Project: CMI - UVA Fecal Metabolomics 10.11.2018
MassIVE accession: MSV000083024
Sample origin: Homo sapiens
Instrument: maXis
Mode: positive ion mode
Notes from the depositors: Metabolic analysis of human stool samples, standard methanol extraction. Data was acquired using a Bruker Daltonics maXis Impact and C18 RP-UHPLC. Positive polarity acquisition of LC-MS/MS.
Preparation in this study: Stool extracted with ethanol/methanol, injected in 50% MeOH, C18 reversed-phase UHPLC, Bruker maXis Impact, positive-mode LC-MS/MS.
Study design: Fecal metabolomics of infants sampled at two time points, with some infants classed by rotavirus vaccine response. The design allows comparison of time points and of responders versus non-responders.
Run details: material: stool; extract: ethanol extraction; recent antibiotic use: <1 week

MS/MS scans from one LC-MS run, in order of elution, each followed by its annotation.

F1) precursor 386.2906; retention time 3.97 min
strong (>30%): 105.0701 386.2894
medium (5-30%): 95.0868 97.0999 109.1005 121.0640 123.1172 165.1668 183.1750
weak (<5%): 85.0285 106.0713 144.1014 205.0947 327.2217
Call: The ion is C21H40NO5+. Estimated probability 0.95.
Peak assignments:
  m/z 85.0285 C4H5O2+
  m/z 105.0701 C8H9+
  m/z 109.1005 C8H13+
  m/z 121.0640 C8H9O+
  m/z 123.1172 C9H15+
  m/z 144.1014 C7H14NO2+
  m/z 183.1750 C12H23O+
  m/z 386.2894 C21H40NO5+ precursor

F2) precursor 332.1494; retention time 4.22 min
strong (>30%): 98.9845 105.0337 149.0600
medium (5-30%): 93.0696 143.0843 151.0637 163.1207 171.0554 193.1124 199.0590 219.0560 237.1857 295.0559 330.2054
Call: The ion is C18H22NO5+. Estimated probability 0.94.
Peak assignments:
  m/z 93.0696 C7H9+
  m/z 105.0337 C7H5O+
  m/z 143.0843 C11H11+
  m/z 149.0600 C9H9O2+
  m/z 199.0590 C9H11O5+

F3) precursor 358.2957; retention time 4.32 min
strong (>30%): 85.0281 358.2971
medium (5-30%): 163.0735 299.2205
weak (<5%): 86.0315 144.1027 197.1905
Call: acylcarnitine; CAR 13:0; C20H39NO4; [M+H]+.
Peak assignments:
  m/z 85.0281 C4H5O2+
  m/z 197.1905 C13H25O+
  m/z 299.2205 C17H31O4+
  m/z 358.2971 C20H40NO4+ precursor

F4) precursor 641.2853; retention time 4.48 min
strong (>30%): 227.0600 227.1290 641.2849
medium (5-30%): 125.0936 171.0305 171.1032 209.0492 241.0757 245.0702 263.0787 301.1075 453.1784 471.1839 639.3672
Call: Precursor ion composition C23H44F3N4O13+; no structure assigned.
Peak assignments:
  m/z 171.1032 C7H12FN4+
  m/z 241.0757 C17H9N2+
  m/z 245.0702 C16H9N2O+
  m/z 453.1784 C14H28F3N4O9+
  m/z 471.1839 C20H30F3O9+
  m/z 641.2849 C23H44F3N4O13+ precursor

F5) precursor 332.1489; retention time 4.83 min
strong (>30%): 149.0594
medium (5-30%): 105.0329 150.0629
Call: Best structure, with high confidence: Diethylene glycol dibenzoate, O=C(OCCOCCOC(=O)c1ccccc1)c1ccccc1 (C18H18O5, [M+NH4]+). Likely class: Benzene and substituted derivatives. Estimated probability 0.97.
Chance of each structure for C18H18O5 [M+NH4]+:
  Diethylene glycol dibenzoate, O=C(OCCOCCOC(=O)c1ccccc1)c1ccccc1, p=97%
  not listed, p=3%
Peak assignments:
  m/z 105.0329 C7H5O+ benzoyl
  m/z 149.0594 C9H9O2+

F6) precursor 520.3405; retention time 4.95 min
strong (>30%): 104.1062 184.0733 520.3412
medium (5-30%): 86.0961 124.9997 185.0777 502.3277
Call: lysophosphatidylcholine; LPC 18:2; C26H50NO7P; [M+H]+.
Peak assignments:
  m/z 86.0961 C5H12N+
  m/z 104.1062 C5H14NO+
  m/z 124.9997 C2H6O4P+
  m/z 184.0733 C5H15NO4P+
  m/z 502.3277 C26H49NO6P+
  m/z 520.3412 C26H51NO7P+ precursor

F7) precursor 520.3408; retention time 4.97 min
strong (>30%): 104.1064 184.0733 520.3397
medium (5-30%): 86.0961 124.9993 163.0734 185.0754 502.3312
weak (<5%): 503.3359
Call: Fragments are those of a lysophosphatidylcholine. Mass fits LPC 18:2, C26H50NO7P, as [M+H]+.
Peak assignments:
  m/z 86.0961 C5H12N+
  m/z 104.1064 C5H14NO+
  m/z 124.9993 C2H6O4P+
  m/z 184.0733 C5H15NO4P+
  m/z 520.3397 C26H51NO7P+ precursor

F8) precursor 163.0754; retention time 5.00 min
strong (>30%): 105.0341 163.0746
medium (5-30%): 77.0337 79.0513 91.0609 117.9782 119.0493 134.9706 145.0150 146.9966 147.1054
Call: Ion C10H11O2+, likely [M+H]+ of C10H10O2; structure open. Estimated probability 0.98.
Chance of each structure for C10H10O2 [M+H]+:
  Benzoylacetone, CC(=O)CC(=O)c1ccccc1, p=44%
  Allyl benzoate, C=CCOC(=O)c1ccccc1, p=15%
  1-(7-methoxycyclohepta-1,3,4,6-tetraen-1-yl)ethanone, COC1=CC=C=CC=C1C(C)=O, p=11%
  not listed, p=30%
Peak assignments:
  m/z 105.0341 C7H5O+
  m/z 119.0493 C8H7O+
  m/z 163.0746 C10H11O2+ precursor

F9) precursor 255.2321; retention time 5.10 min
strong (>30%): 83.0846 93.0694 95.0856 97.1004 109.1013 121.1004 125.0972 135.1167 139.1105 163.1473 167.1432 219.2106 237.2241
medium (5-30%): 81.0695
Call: The ion is C16H31O2+. Estimated probability 1.00.
Peak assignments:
  m/z 81.0695 C6H9+
  m/z 83.0846 C6H11+
  m/z 93.0694 C7H9+
  m/z 95.0856 C7H11+
  m/z 97.1004 C7H13+
  m/z 109.1013 C8H13+
  m/z 121.1004 C9H13+
  m/z 135.1167 C10H15+
  m/z 139.1105 C9H15O+
  m/z 167.1432 C11H19O+
  m/z 219.2106 C16H27+

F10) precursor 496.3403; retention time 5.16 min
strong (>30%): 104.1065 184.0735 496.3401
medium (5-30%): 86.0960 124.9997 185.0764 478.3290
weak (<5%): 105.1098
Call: Level 3: LPC 16:0 | C24H50NO7P | [M+H]+.
Peak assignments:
  m/z 86.0960 C5H12N+
  m/z 104.1065 C5H14NO+
  m/z 124.9997 C2H6O4P+
  m/z 184.0735 C5H15NO4P+
  m/z 478.3290 C24H49NO6P+
  m/z 496.3401 C24H51NO7P+ precursor

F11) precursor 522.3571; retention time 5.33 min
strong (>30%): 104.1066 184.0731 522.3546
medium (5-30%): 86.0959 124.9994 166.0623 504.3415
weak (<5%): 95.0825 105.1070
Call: Lipid: LPC 18:1 (C26H52NO7P, [M+H]+).
Peak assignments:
  m/z 86.0959 C5H12N+
  m/z 104.1066 C5H14NO+
  m/z 124.9994 C2H6O4P+
  m/z 166.0623 C5H13NO3P+
  m/z 184.0731 C5H15NO4P+
  m/z 522.3546 C26H53NO7P+ precursor

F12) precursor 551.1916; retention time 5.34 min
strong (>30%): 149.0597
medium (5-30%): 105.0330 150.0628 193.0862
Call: The ion is C30H31O10+. Likely class: Benzene and substituted derivatives. Estimated probability 0.99.
Peak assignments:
  m/z 105.0330 C7H5O+
  m/z 149.0597 C9H9O2+
  m/z 193.0862 C11H13O3+

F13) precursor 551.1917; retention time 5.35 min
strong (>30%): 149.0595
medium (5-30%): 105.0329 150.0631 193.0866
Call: The ion is C30H31O10+. Likely class: Benzene and substituted derivatives. Estimated probability 0.99.
Peak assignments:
  m/z 105.0329 C7H5O+
  m/z 149.0595 C9H9O2+

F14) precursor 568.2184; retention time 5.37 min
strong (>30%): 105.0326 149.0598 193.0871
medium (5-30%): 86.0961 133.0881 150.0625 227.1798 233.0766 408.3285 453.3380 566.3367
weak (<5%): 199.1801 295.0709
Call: Ion C30H34NO10+, likely [M+NH4]+ of C30H30O10; structure open. Likely class: Benzene and substituted derivatives. Estimated probability 0.92.
Chance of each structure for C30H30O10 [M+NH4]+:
  O=C(OCCOCCOC(=O)c1ccccc1C(=O)OCCOCCOC(=O)c1ccccc1)c1ccccc1 (in silico), p=15%
  O=C(OCCOCCOC(=O)c1ccc(C(=O)OCCOCCOC(=O)c2ccccc2)cc1)c1ccccc1 (in silico), p=6%
  not listed, p=79%
Peak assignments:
  m/z 105.0326 C7H5O+
  m/z 149.0598 C9H9O2+
  m/z 227.1798 C17H23+

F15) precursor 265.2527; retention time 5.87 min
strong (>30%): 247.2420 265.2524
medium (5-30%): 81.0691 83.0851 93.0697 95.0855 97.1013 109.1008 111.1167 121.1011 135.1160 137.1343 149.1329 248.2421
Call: The ion is C18H33O+. Likely class: Fatty Acyls. Estimated probability 1.00.
Peak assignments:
  m/z 81.0691 C6H9+
  m/z 83.0851 C6H11+
  m/z 93.0697 C7H9+
  m/z 95.0855 C7H11+
  m/z 97.1013 C7H13+
  m/z 109.1008 C8H13+
  m/z 111.1167 C8H15+
  m/z 121.1011 C9H13+
  m/z 135.1160 C10H15+
  m/z 149.1329 C11H17+
  m/z 247.2420 C18H31+
  m/z 265.2524 C18H33O+ precursor

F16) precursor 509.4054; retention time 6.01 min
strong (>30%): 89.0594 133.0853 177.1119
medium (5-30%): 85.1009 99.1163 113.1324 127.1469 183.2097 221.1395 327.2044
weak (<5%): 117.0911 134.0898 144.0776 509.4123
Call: Ion C27H57O8+, likely [M+H]+ of C27H56O8; structure open. Estimated probability 0.98.
Chance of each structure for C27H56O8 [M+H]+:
  CCCCCCCCCCCCCOCCOCCOCCOCCOCCOCCOCCO, p=13%
  CC(C)CCCCCCCCCCOCCOCCOCCOCCOCCOCCOCCO, p=9%
  not listed, p=78%
Peak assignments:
  m/z 85.1009 C6H13+
  m/z 99.1163 C7H15+
  m/z 113.1324 C8H17+
  m/z 117.0911 C6H13O2+
  m/z 127.1469 C9H19+
  m/z 183.2097 C13H27+

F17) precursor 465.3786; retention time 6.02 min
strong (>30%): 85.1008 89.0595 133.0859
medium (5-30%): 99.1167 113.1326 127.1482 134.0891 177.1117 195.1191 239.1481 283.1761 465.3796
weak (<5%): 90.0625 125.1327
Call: Ion C25H53O7+, likely [M+H]+ of C25H52O7; structure open. Likely class: Organooxygen compounds. Estimated probability 0.98.
Chance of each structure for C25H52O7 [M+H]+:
  CCCCCCCCCCCCCOCCOCCOCCOCCOCCOCCO, p=30%
  CC(C)CCCCCCCCCCOCCOCCOCCOCCOCCOCCO, p=5%
  not listed, p=65%
Peak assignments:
  m/z 85.1008 C6H13+
  m/z 99.1167 C7H15+
  m/z 113.1326 C8H17+
  m/z 125.1327 C9H17+
  m/z 127.1482 C9H19+
  m/z 239.1481 C10H23O6+
  m/z 465.3796 C25H53O7+ precursor

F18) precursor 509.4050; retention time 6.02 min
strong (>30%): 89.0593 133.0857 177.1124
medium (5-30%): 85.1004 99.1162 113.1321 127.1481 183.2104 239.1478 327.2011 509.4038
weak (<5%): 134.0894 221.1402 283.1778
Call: Ion C27H57O8+, likely [M+H]+ of C27H56O8; structure open. Likely class: Organooxygen compounds. Estimated probability 0.98.
Chance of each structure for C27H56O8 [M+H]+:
  CCCCCCCCCCCCCOCCOCCOCCOCCOCCOCCOCCO, p=13%
  CC(C)CCCCCCCCCCOCCOCCOCCOCCOCCOCCOCCO, p=9%
  not listed, p=78%
Peak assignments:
  m/z 85.1004 C6H13+
  m/z 99.1162 C7H15+
  m/z 113.1321 C8H17+
  m/z 127.1481 C9H19+
  m/z 183.2104 C13H27+
  m/z 239.1478 C10H23O6+
  m/z 327.2011 C14H31O8+
  m/z 509.4038 C27H57O8+ precursor

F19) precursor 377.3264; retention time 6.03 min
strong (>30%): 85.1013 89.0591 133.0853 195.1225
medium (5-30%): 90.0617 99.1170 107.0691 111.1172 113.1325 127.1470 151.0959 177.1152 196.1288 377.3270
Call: Ion C21H45O5+, likely [M+H]+ of C21H44O5; structure open. Likely class: Organooxygen compounds. Estimated probability 1.00.
Chance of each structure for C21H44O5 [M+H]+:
  2-[2-[2-(2-tridecoxyethoxy)ethoxy]ethoxy]ethanol, CCCCCCCCCCCCCOCCOCCOCCOCCO, p=43%
  2-[2-[2-[2-(11-methyldodecoxy)ethoxy]ethoxy]ethoxy]ethanol, CC(C)CCCCCCCCCCOCCOCCOCCOCCO, p=5%
  not listed, p=52%
Peak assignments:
  m/z 85.1013 C6H13+
  m/z 99.1170 C7H15+
  m/z 107.0691 C4H11O3+
  m/z 111.1172 C8H15+
  m/z 113.1325 C8H17+
  m/z 127.1470 C9H19+
  m/z 151.0959 C6H15O4+
  m/z 195.1225 C8H19O5+
  m/z 377.3270 C21H45O5+ precursor

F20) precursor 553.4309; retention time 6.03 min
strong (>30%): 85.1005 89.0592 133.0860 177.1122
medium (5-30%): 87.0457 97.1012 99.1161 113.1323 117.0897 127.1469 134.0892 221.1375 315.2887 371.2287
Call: Ion C29H61O9+, likely [M+H]+ of C29H60O9; structure open. Estimated probability 0.96.
Chance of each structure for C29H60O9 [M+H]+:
  CCCCCCCCCCCCCOCCOCCOCCOCCOCCOCCOCCOCCO, p=36%
  CC(C)CCCCCCCCCCOCCOCCOCCOCCOCCOCCOCCOCCO, p=5%
  not listed, p=59%
Peak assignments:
  m/z 85.1005 C6H13+
  m/z 89.0592 C4H9O2+
  m/z 97.1012 C7H13+
  m/z 99.1161 C7H15+
  m/z 113.1323 C8H17+
  m/z 127.1469 C9H19+
  m/z 133.0860 C6H13O3+
  m/z 177.1122 C8H17O4+
  m/z 221.1375 C10H21O5+
  m/z 315.2887 C19H39O3+

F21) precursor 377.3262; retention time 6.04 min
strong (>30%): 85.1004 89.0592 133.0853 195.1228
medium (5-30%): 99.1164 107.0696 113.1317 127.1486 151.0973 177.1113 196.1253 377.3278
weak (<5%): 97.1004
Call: Ion C21H45O5+, likely [M+H]+ of C21H44O5; structure open. Likely class: Organooxygen compounds. Estimated probability 1.00.
Chance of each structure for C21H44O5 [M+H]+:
  2-[2-[2-(2-tridecoxyethoxy)ethoxy]ethoxy]ethanol, CCCCCCCCCCCCCOCCOCCOCCOCCO, p=43%
  2-[2-[2-[2-(11-methyldodecoxy)ethoxy]ethoxy]ethoxy]ethanol, CC(C)CCCCCCCCCCOCCOCCOCCOCCO, p=5%
  not listed, p=52%
Peak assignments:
  m/z 85.1004 C6H13+
  m/z 97.1004 C7H13+
  m/z 99.1164 C7H15+
  m/z 107.0696 C4H11O3+
  m/z 113.1317 C8H17+
  m/z 127.1486 C9H19+
  m/z 195.1228 C8H19O5+
  m/z 377.3278 C21H45O5+ precursor

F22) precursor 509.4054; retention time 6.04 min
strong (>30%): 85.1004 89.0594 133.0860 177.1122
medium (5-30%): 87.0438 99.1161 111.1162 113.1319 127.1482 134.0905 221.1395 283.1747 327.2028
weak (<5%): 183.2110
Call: Ion C27H57O8+, likely [M+H]+ of C27H56O8; structure open. Likely class: Organooxygen compounds. Estimated probability 0.98.
Chance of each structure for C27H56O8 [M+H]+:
  CCCCCCCCCCCCCOCCOCCOCCOCCOCCOCCOCCO, p=13%
  CC(C)CCCCCCCCCCOCCOCCOCCOCCOCCOCCOCCO, p=9%
  not listed, p=78%
Peak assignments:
  m/z 85.1004 C6H13+
  m/z 87.0438 C4H7O2+
  m/z 99.1161 C7H15+
  m/z 111.1162 C8H15+
  m/z 113.1319 C8H17+
  m/z 127.1482 C9H19+
  m/z 183.2110 C13H27+
  m/z 283.1747 C12H27O7+

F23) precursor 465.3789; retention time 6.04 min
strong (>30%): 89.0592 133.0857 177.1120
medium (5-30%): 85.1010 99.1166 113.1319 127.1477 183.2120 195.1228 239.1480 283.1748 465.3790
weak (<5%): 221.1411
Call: Ion C25H53O7+, likely [M+H]+ of C25H52O7; structure open. Likely class: Organooxygen compounds. Estimated probability 0.98.
Chance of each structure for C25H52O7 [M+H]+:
  CCCCCCCCCCCCCOCCOCCOCCOCCOCCOCCO, p=30%
  CC(C)CCCCCCCCCCOCCOCCOCCOCCOCCOCCO, p=5%
  not listed, p=65%
Peak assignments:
  m/z 85.1010 C6H13+
  m/z 99.1166 C7H15+
  m/z 113.1319 C8H17+
  m/z 127.1477 C9H19+
  m/z 195.1228 C8H19O5+
  m/z 239.1480 C10H23O6+
  m/z 283.1748 C12H27O7+
  m/z 465.3790 C25H53O7+ precursor

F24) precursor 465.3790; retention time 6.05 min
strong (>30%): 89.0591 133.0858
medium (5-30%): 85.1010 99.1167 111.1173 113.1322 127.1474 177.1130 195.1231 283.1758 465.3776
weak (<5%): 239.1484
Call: Ion C25H53O7+, likely [M+H]+ of C25H52O7; structure open. Likely class: Organooxygen compounds. Estimated probability 0.98.
Chance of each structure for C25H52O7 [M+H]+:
  CCCCCCCCCCCCCOCCOCCOCCOCCOCCOCCO, p=30%
  CC(C)CCCCCCCCCCOCCOCCOCCOCCOCCOCCO, p=5%
  not listed, p=65%
Peak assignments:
  m/z 85.1010 C6H13+
  m/z 99.1167 C7H15+
  m/z 111.1173 C8H15+
  m/z 113.1322 C8H17+
  m/z 127.1474 C9H19+
  m/z 195.1231 C8H19O5+
  m/z 239.1484 C10H23O6+
  m/z 465.3776 C25H53O7+ precursor

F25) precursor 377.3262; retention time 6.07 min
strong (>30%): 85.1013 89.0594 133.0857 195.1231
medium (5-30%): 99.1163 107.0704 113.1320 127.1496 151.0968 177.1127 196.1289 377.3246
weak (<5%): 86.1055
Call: Ion C21H45O5+, likely [M+H]+ of C21H44O5; structure open. Likely class: Organooxygen compounds. Estimated probability 1.00.
Chance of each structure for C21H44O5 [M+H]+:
  2-[2-[2-(2-tridecoxyethoxy)ethoxy]ethoxy]ethanol, CCCCCCCCCCCCCOCCOCCOCCOCCO, p=43%
  2-[2-[2-[2-(11-methyldodecoxy)ethoxy]ethoxy]ethoxy]ethanol, CC(C)CCCCCCCCCCOCCOCCOCCOCCO, p=5%
  not listed, p=52%
Peak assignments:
  m/z 85.1013 C6H13+
  m/z 99.1163 C7H15+
  m/z 107.0704 C4H11O3+
  m/z 113.1320 C8H17+
  m/z 151.0968 C6H15O4+
  m/z 195.1231 C8H19O5+
  m/z 377.3246 C21H45O5+ precursor

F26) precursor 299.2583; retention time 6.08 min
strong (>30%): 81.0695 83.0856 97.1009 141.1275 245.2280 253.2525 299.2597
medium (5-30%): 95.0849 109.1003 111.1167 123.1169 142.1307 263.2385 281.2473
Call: The ion is C18H35O3+. Likely class: Fatty Acyls. Estimated probability 1.00.
Peak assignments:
  m/z 81.0695 C6H9+
  m/z 83.0856 C6H11+
  m/z 95.0849 C7H11+
  m/z 97.1009 C7H13+
  m/z 109.1003 C8H13+
  m/z 111.1167 C8H15+
  m/z 123.1169 C9H15+
  m/z 141.1275 C9H17O+
  m/z 253.2525 C17H33O+
  m/z 281.2473 C18H33O2+
  m/z 299.2597 C18H35O3+ precursor

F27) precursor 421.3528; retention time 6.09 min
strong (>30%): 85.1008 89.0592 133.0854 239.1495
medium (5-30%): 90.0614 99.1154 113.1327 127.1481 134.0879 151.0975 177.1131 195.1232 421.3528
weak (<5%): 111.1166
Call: Ion C23H49O6+, likely [M+H]+ of C23H48O6; structure open. Likely class: Organooxygen compounds. Estimated probability 0.96.
Chance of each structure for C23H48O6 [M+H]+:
  2-[2-[2-[2-(2-tridecoxyethoxy)ethoxy]ethoxy]ethoxy]ethanol, CCCCCCCCCCCCCOCCOCCOCCOCCOCCO, p=46%
  CC(C)CC(C)CC(C)CC(C)COCCOCCOCCOCCOCCO, p=4%
  CC(C)CC(C)CCCC(C)CCOCCOCCOCCOCCOCCO, p=3%
  not listed, p=47%
Peak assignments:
  m/z 85.1008 C6H13+
  m/z 111.1166 C8H15+
  m/z 113.1327 C8H17+
  m/z 127.1481 C9H19+
  m/z 195.1232 C8H19O5+
  m/z 421.3528 C23H49O6+ precursor

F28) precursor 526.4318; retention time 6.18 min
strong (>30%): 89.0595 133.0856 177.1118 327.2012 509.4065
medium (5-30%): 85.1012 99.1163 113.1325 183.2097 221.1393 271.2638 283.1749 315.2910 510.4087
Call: Ion C27H60NO8+, likely [M+NH4]+ of C27H56O8; structure open. Likely class: Organooxygen compounds. Estimated probability 0.92.
Chance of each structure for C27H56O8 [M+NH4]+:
  CCCCCCCCCCCCCOCCOCCOCCOCCOCCOCCOCCO, p=19%
  CCCCCCCCCCCC(C)OCCOCCOCCOCCOCCOCCOCCO (in silico), p=10%
  not listed, p=71%
Peak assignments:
  m/z 85.1012 C6H13+
  m/z 99.1163 C7H15+
  m/z 113.1325 C8H17+
  m/z 183.2097 C13H27+
  m/z 283.1749 C12H27O7+
  m/z 327.2012 C14H31O8+

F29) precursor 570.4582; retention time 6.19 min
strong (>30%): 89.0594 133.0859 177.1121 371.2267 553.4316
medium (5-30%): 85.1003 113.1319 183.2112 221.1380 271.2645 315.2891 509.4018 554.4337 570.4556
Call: Ion C29H64NO9+, likely [M+NH4]+ of C29H60O9; structure open. Estimated probability 0.94.
Chance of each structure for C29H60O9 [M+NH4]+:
  CCCCCCCCCCCCCOCCOCCOCCOCCOCCOCCOCCOCCO, p=33%
  CC(C)CCCCCCCCCCOCCOCCOCCOCCOCCOCCOCCOCCO, p=7%
  not listed, p=60%
Peak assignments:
  m/z 85.1003 C6H13+
  m/z 89.0594 C4H9O2+
  m/z 113.1319 C8H17+
  m/z 133.0859 C6H13O3+
  m/z 177.1121 C8H17O4+
  m/z 183.2112 C13H27+
  m/z 221.1380 C10H21O5+
  m/z 371.2267 C16H35O9+
  m/z 553.4316 C29H61O9+
  m/z 570.4556 C29H64NO9+ precursor

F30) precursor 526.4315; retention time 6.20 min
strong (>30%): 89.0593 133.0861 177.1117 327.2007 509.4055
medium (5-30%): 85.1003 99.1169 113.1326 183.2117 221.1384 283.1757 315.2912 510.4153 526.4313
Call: Ion C27H60NO8+, likely [M+NH4]+ of C27H56O8; structure open. Likely class: Organooxygen compounds. Estimated probability 0.92.
Chance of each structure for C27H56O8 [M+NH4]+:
  CCCCCCCCCCCCCOCCOCCOCCOCCOCCOCCOCCO, p=30%
  CC(C)CCCCCCCCCCOCCOCCOCCOCCOCCOCCOCCO, p=16%
  not listed, p=54%
Peak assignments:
  m/z 85.1003 C6H13+
  m/z 99.1169 C7H15+
  m/z 113.1326 C8H17+
  m/z 327.2007 C14H31O8+
  m/z 526.4313 C27H60NO8+ precursor

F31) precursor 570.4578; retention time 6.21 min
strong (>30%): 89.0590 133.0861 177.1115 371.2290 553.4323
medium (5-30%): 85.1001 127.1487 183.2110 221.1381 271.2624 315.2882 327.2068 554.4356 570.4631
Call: Ion C29H64NO9+, likely [M+NH4]+ of C29H60O9; structure open. Likely class: Organooxygen compounds. Estimated probability 0.94.
Chance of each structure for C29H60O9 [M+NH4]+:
  CCCCCCCCCCCCCOCCOCCOCCOCCOCCOCCOCCOCCO, p=33%
  CC(C)CCCCCCCCCCOCCOCCOCCOCCOCCOCCOCCOCCO, p=7%
  not listed, p=60%
Peak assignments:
  m/z 85.1001 C6H13+
  m/z 89.0590 C4H9O2+
  m/z 127.1487 C9H19+
  m/z 133.0861 C6H13O3+
  m/z 177.1115 C8H17O4+
  m/z 183.2110 C13H27+
  m/z 221.1381 C10H21O5+
  m/z 271.2624 C17H35O2+
  m/z 570.4631 C29H64NO9+ precursor

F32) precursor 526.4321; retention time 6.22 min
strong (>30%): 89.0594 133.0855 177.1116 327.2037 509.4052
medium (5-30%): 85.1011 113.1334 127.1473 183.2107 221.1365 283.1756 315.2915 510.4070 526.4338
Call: Ion C27H60NO8+, likely [M+NH4]+ of C27H56O8; structure open. Likely class: Organooxygen compounds. Estimated probability 0.93.
Chance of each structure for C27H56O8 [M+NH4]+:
  CCCCCCCCCCCCCOCCOCCOCCOCCOCCOCCOCCO, p=19%
  CCCCCCCCCCCC(C)OCCOCCOCCOCCOCCOCCOCCO (in silico), p=10%
  not listed, p=71%
Peak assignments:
  m/z 85.1011 C6H13+
  m/z 127.1473 C9H19+
  m/z 183.2107 C13H27+
  m/z 509.4052 C27H57O8+
  m/z 526.4338 C27H60NO8+ precursor

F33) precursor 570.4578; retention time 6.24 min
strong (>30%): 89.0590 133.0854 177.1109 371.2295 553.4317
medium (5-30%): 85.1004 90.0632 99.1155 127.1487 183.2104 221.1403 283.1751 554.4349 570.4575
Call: Ion C29H64NO9+, likely [M+NH4]+ of C29H60O9; structure open. Estimated probability 0.93.
Chance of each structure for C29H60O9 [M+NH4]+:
  CCCCCCCCCCCCCOCCOCCOCCOCCOCCOCCOCCOCCO, p=33%
  CC(C)CCCCCCCCCCOCCOCCOCCOCCOCCOCCOCCOCCO, p=7%
  not listed, p=60%
Peak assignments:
  m/z 85.1004 C6H13+
  m/z 89.0590 C4H9O2+
  m/z 127.1487 C9H19+
  m/z 133.0854 C6H13O3+
  m/z 177.1109 C8H17O4+
  m/z 183.2104 C13H27+
  m/z 221.1403 C13H19NO2+•
  m/z 283.1751 C12H27O7+
  m/z 570.4575 C29H64NO9+ precursor
